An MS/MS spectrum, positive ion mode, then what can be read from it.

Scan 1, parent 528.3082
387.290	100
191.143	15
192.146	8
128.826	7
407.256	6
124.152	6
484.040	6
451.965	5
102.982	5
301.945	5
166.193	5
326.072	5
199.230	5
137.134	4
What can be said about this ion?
Fragments are those of a lysophosphatidylethanolamine. Mass fits LPE 22:5, C27H46NO7P, as [M+H]+. Double-bond position and branching are not determined. Retention 18.8 min.
Assigned peaks: 191.143: C13H19O+; 387.290: C25H39O3+ (C2H8NO4P lost); 407.256: C20H40O6P+ (C7H7NO lost)

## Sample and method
Species: Homo sapiens
Acquired on: LTQ Orbitrap Velos
Study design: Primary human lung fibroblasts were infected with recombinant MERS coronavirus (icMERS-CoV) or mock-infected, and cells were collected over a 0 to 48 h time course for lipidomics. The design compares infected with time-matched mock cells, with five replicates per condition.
Time: 24 h
Method: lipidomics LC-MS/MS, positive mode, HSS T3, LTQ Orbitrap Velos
Treatment: mock infection (no virus)
Material: primary lung fibroblasts
Study: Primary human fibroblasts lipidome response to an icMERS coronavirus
